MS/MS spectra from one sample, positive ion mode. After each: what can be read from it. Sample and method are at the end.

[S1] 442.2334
120.0821;62
122.0633;52
126.0909;61 (C7H12NO+)
141.0638;70
150.0543;633 (C8H8NO2+)
151.0551;69
152.0706;83 (C8H10NO2+)
166.0878;62
168.0990;196
169.1074;52
180.1011;213 (C10H14NO2+)
240.1245;104
273.1628;76 (C21H21+)
293.1875;60
299.1392;429 (C17H19N2O3+)
301.1518;111 (C17H21N2O3+)
317.1492;1000 (C17H21N2O4+)
318.1533;164
ID: Ion formula C24H32N3O5+; adduct and structure open. Confidence 0.92. Observed at 4.6 min.

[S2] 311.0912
120.0753;78
147.0443;180 (C9H7O2+)
165.0679;87
191.0823;73
195.0833;91
205.0612;86
219.0797;150 (C16H11O+ (C2H4O4 lost))
223.0750;1000 (C15H11O2+ (C3H4O3 lost))
224.0798;186
231.0757;189
233.0608;130 (C16H9O2+ (C2H6O3 lost))
237.0897;135 (C16H13O2+ (C2H2O3 lost))
238.0906;74
247.0766;176 (C17H11O2+ (CH2O2 + H2O lost))
247.1439;82
249.0932;159
251.0708;389 (C16H11O3+ (C2H4O2 lost))
252.0764;109
ID: Ion formula C18H15O5+; adduct and structure open. Confidence 0.99. Observed at 4.6 min.

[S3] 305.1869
95.0861;28
108.0812;174 (C7H10N+)
110.0969;27
120.0808;146 (C8H10N+)
121.0886;108
124.0760;171 (C7H10NO+)
134.0968;32
138.0911;209 (C8H12NO+)
162.0907;96 (C10H12NO+)
166.0858;157 (C9H12NO2+)
167.0921;52
168.1001;35
180.1022;1000 (C10H14NO2+)
181.1048;120
217.1693;32
231.1244;34
245.1647;177 (C15H21N2O+ (C2H4O2 lost))
246.1671;29
ID: Ion formula C17H25N2O3+; adduct and structure open. Confidence 0.98. Observed at 4.6 min.

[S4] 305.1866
95.0856;44 (C7H11+)
106.0658;26
108.0812;217 (C7H10N+)
110.0966;28
120.0808;161 (C8H10N+)
121.0885;119
122.0949;33
124.0756;208 (C7H10NO+)
138.0912;269 (C8H12NO+)
139.0942;28
162.0909;124 (C10H12NO+)
166.0859;142 (C9H12NO2+)
167.0922;57
168.1004;39
180.1017;1000 (C10H14NO2+)
181.1045;123
217.1679;35
245.1641;182 (C15H21N2O+ (C2H4O2 lost))
ID: Ion formula C17H25N2O3+; adduct and structure open. Confidence 0.98. Observed at 4.7 min.

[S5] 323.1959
108.0808;808 (C7H10N+)
109.0839;54
120.0803;88 (C8H10N+)
121.0868;50 (C5H13O3+)
124.0750;127 (C7H10NO+)
138.0905;191 (C8H12NO+)
150.0912;96 (C9H12NO+)
156.1007;136 (C8H14NO2+)
162.0906;56 (C10H12NO+)
166.0855;177 (C9H12NO2+)
167.0924;50
168.1010;473 (C9H14NO2+)
169.1045;45
180.1014;1000 (C10H14NO2+)
181.1046;119
198.1117;57 (C10H16NO3+)
218.1176;53 (C13H16NO2+)
245.1640;206 (C15H21N2O+ (C2H6O3 lost))
ID: Best ion formula, uncertain: C17H27N2O4+. Confidence 0.64. Observed at 4.7 min.

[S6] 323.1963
108.0810;840 (C7H10N+)
109.0835;83
120.0808;80 (C8H10N+)
121.0887;97
122.0979;78
124.0753;120 (C7H10NO+)
126.0900;74 (C7H12NO+)
138.0918;211 (C8H12NO+)
150.0904;66 (C9H12NO+)
156.1024;114 (C8H14NO2+)
166.0865;340 (C9H12NO2+)
167.0890;79
168.1004;451 (C9H14NO2+)
169.1012;74
180.1016;1000 (C10H14NO2+)
181.1093;99
245.1645;240 (C15H21N2O+ (C2H6O3 lost))
247.1453;68 (C14H19N2O2+ (C3H8O2 lost))
ID: Best ion formula, uncertain: C17H27N2O4+. Confidence 0.64. Observed at 4.8 min.

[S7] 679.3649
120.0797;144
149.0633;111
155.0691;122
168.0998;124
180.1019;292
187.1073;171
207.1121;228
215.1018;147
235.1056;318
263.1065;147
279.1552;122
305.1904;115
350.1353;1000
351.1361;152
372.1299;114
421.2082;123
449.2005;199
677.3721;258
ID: Not annotated. Observed at 4.9 min.

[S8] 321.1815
108.0808;696 (C7H10N+)
122.0970;45 (C8H12N+)
126.0913;203 (C7H12NO+)
134.0962;122 (C9H12N+)
136.0755;618 (C8H10NO+)
148.0746;39
150.0911;1000 (C9H12NO+)
151.0942;87
168.1015;511 (C9H14NO2+)
169.1053;52
178.0863;468 (C10H12NO2+)
179.0882;40
194.1165;101 (C11H16NO2+)
196.0963;241 (C10H14NO3+)
233.1637;149 (C14H21N2O+ (C3H4O3 lost))
261.1598;118 (C15H21N2O2+ (C2H4O2 lost))
275.1770;89
303.1705;51 (C17H23N2O3+ (H2O lost))
ID: C17H25N2O4+; most likely C17H24N2O4 as [M+H]+. No structure assigned. Confidence 0.91. Observed at 5.1 min.

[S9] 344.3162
129.0716;8
137.0559;8
163.0734;21
163.1160;9
170.1535;26 (C10H20NO+)
172.1718;10
174.1879;10
175.0773;11
184.2051;24 (C12H26N+)
186.1479;9 (C10H20NO2+)
188.1634;119 (C10H22NO2+)
189.1634;14 (C14H21+)
198.1821;8
200.2011;15 (C12H26NO+)
202.2163;70 (C12H28NO+)
216.1956;34 (C12H26NO2+)
217.1958;16
344.3165;1000 (precursor)
ID: Ion formula C20H42NO3+; adduct and structure open. Confidence 0.94. Observed at 5.1 min.

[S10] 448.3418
100.0770;29
107.0848;12
128.0702;119 (C6H10NO2+)
140.1065;16
147.1172;17
156.0793;14
156.1017;17
159.1142;18
161.1315;38
166.0852;21
178.1220;18
255.2109;38
273.2197;57 (C19H29O+)
412.3169;15
428.3170;16
430.3312;1000 (C27H44NO3+ (H2O lost))
431.3331;347
432.3380;50
ID: Ion formula C27H46NO4+; adduct and structure open. Confidence 1.00. Observed at 5.3 min.

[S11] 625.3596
180.1006;61 (C10H14NO2+)
289.1537;35
301.1542;137 (C17H21N2O3+)
302.1562;31
329.1497;85 (C18H21N2O4+)
343.1646;163 (C19H23N2O4+)
344.1721;401
345.1754;102
373.1779;25
466.2342;44
467.2373;33
468.2494;1000
469.2526;357
470.2538;74
500.2743;26
593.3335;631 (C33H45N4O6+ (CH4O lost))
594.3353;265
595.3376;57
ID: C34H49N4O7+; most likely C34H48N4O7 as [M+H]+. No structure assigned. Likely class: Tetrapyrroles and derivatives. Confidence 0.94. Observed at 5.3 min.

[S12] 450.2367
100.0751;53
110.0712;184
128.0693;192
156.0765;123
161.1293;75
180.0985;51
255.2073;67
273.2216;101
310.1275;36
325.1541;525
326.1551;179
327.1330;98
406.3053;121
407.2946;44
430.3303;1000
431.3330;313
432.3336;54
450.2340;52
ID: No confident match or formula. Observed at 5.6 min.

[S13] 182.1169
79.0477;116
83.0866;116
91.0517;110
106.0653;108 (C7H8N+ (C3H8O2 lost))
107.0729;508
108.0793;438 (C7H10N+ (C3H6O2 lost))
109.0640;139 (C7H9O+ (C3H7NO lost))
109.0827;114
122.0954;1000 (C8H12N+ (C2H4O2 lost))
123.1007;144
128.9346;120
136.0240;125
137.0529;121
154.0752;121
162.0991;152
164.1064;114 (C10H14NO+ (H2O lost))
180.0880;137
182.1171;116 (precursor)
ID: Ion formula C10H16NO2+; adduct and structure open. Confidence 0.98. Observed at 5.7 min.

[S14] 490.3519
121.0644;70 (C8H9O+)
147.1158;56 (C11H15+)
161.0953;62 (C11H13O+)
161.1317;198 (C12H17+)
165.0901;77 (C10H13O2+)
178.1221;56 (C11H16NO+)
255.2101;214 (C19H27+)
273.2206;625 (C19H29O+)
274.2236;99
383.2931;285 (C26H39O2+)
384.2949;88
412.3204;345 (C27H42NO2+ (C2H6O3 lost))
413.3210;114
430.3310;1000 (C27H44NO3+ (C2H4O2 lost))
431.3334;297
432.3370;55
472.3404;146 (C29H46NO4+ (H2O lost))
490.3517;488 (precursor)
ID: C29H48NO5+; most likely C29H47NO5 as [M+H]+. No structure assigned. Likely class: Steroids and steroid derivatives. Confidence 0.94. Observed at 6.1 min.
Possible structures for C29H47NO5 [M+H]+ (probability): CC(=O)OC1CC(CO)CNC12OC1CC3C4CCC5CC(O)CCC5(C)C4CCC3(C)C1C2C (in silico) (0.15); CC(=O)OC1CCC2(C)C(CCC3C2CCC2(C)C3CC3OC4(NCC(CO)CC4O)C(C)C32)C1 (in silico) (0.03); none of these (0.82)

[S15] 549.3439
122.0954;20
126.0906;31
136.1126;16
166.0855;33
180.0996;38
227.1533;14
285.1592;12
299.1742;295 (C18H23N2O2+)
300.1822;590
301.1895;663 (C18H25N2O2+)
302.1941;87
303.1685;21
424.2577;64 (C25H34N3O3+)
425.2640;115 (C27H37O4+)
426.2747;1000
427.2779;253
428.2766;14
549.3427;155 (precursor)
ID: C32H45N4O4+; most likely C32H44N4O4 as [M+H]+. No structure assigned. Likely class: Tetrapyrroles and derivatives. Confidence 0.95. Observed at 6.1 min.

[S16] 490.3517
121.0645;59 (C8H9O+)
147.1156;61 (C11H15+)
161.0943;75 (C11H13O+)
161.1318;184 (C12H17+)
165.0906;55 (C10H13O2+)
178.1222;65 (C11H16NO+)
255.2091;175 (C19H27+)
273.2201;531 (C19H29O+)
274.2234;147
383.2934;321 (C26H39O2+)
384.2959;87
412.3190;363 (C27H42NO2+ (C2H6O3 lost))
413.3217;85
430.3304;1000 (C27H44NO3+ (C2H4O2 lost))
431.3329;334
472.3403;170 (C29H46NO4+ (H2O lost))
473.3433;57
490.3523;445 (precursor)
ID: C29H48NO5+; most likely C29H47NO5 as [M+H]+. No structure assigned. Likely class: Steroids and steroid derivatives. Confidence 0.94. Observed at 6.1 min.
Possible structures for C29H47NO5 [M+H]+ (probability): CC(=O)OC1CC(CO)CNC12OC1CC3C4CCC5CC(O)CCC5(C)C4CCC3(C)C1C2C (in silico) (0.15); CC(=O)OC1CCC2(C)C(CCC3C2CCC2(C)C3CC3OC4(NCC(CO)CC4O)C(C)C32)C1 (in silico) (0.03); none of these (0.82)

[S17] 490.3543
121.0644;63 (C8H9O+)
147.1161;42 (C11H15+)
161.0948;60 (C11H13O+)
161.1320;199 (C12H17+)
165.0903;54 (C10H13O2+)
178.1220;48 (C11H16NO+)
255.2104;189 (C19H27+)
273.2207;455 (C19H29O+)
274.2237;89
383.2931;248 (C26H39O2+)
384.2963;75
412.3200;253 (C27H42NO2+ (C2H6O3 lost))
413.3222;75
430.3316;1000 (C27H44NO3+ (C2H4O2 lost))
431.3335;222
472.3409;120 (C29H46NO4+ (H2O lost))
473.3437;44
490.3522;420 (precursor)
ID: C29H48NO5+; most likely C29H47NO5 as [M+H]+. No structure assigned. Likely class: Steroids and steroid derivatives. Confidence 0.94. Observed at 6.2 min.
Possible structures for C29H47NO5 [M+H]+ (probability): CC(=O)OC1CC(CO)CNC12OC1CC3C4CCC5CC(O)CCC5(C)C4CCC3(C)C1C2C (in silico) (0.15); CC(=O)OC1CCC2(C)C(CCC3C2CCC2(C)C3CC3OC4(NCC(CO)CC4O)C(C)C32)C1 (in silico) (0.03); none of these (0.82)

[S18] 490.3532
121.0644;123 (C8H9O+)
147.1156;59 (C11H15+)
161.0947;68 (C11H13O+)
161.1319;310 (C12H17+)
165.0901;98 (C10H13O2+)
178.1212;67 (C11H16NO+)
255.2097;263 (C19H27+)
273.2210;689 (C19H29O+)
274.2240;144
383.2934;360 (C26H39O2+)
384.2978;98
412.3208;417 (C27H42NO2+ (C2H6O3 lost))
413.3217;121
430.3314;1000 (C27H44NO3+ (C2H4O2 lost))
431.3340;327
432.3374;58
472.3404;174 (C29H46NO4+ (H2O lost))
490.3506;443 (precursor)
ID: C29H48NO5+; most likely C29H47NO5 as [M+H]+. No structure assigned. Likely class: Steroids and steroid derivatives. Confidence 0.94. Observed at 6.2 min.
Possible structures for C29H47NO5 [M+H]+ (probability): CC(=O)OC1CC(CO)CNC12OC1CC3C4CCC5CC(O)CCC5(C)C4CCC3(C)C1C2C (in silico) (0.15); CC(=O)OC1CCC2(C)C(CCC3C2CCC2(C)C3CC3OC4(NCC(CO)CC4O)C(C)C32)C1 (in silico) (0.03); none of these (0.82)

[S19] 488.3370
121.0647;156 (C8H9O+)
135.0804;177 (C9H11O+)
161.1316;566 (C12H17+)
165.0905;142 (C10H13O2+)
255.2095;294 (C19H27+)
271.2044;711 (C19H27O+)
272.2080;160
273.2203;649 (C19H29O+)
381.2789;421 (C26H37O2+)
383.2924;146 (C26H39O2+)
410.3035;386 (C27H40NO2+ (C2H6O3 lost))
412.3200;258 (C27H42NO2+ (C2H4O3 lost))
428.3148;1000 (C27H42NO3+ (C2H4O2 lost))
429.3192;372
430.3303;401 (C27H44NO3+ (C2H2O2 lost))
443.3145;134 (C28H43O4+ (CH3NO lost))
470.3247;153 (C29H44NO4+ (H2O lost))
488.3352;497 (precursor)
ID: Ion formula C29H46NO5+; adduct and structure open. Likely class: Steroids and steroid derivatives. Confidence 0.99. Observed at 6.4 min.

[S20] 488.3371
119.0851;39
121.0652;49 (C8H9O+)
161.0964;74 (C11H13O+)
161.1311;251 (C12H17+)
165.0906;80 (C10H13O2+)
178.1214;39
271.2055;637 (C19H27O+)
272.2090;150
381.2773;333 (C26H37O2+)
382.2816;126
410.3049;341 (C27H40NO2+ (C2H6O3 lost))
411.3079;109
428.3164;1000 (C27H42NO3+ (C2H4O2 lost))
429.3190;320
430.3245;64
470.3234;113 (C29H44NO4+ (H2O lost))
471.3287;44
488.3375;459 (precursor)
ID: C29H46NO5+; most likely C29H45NO5 as [M+H]+. No structure assigned. Likely class: Steroids and steroid derivatives. Confidence 0.97. Observed at 6.5 min.

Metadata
Organisms in the study include: Homo sapiens, Rattus norvegicus
Mass spectrometer: maXis
Preparation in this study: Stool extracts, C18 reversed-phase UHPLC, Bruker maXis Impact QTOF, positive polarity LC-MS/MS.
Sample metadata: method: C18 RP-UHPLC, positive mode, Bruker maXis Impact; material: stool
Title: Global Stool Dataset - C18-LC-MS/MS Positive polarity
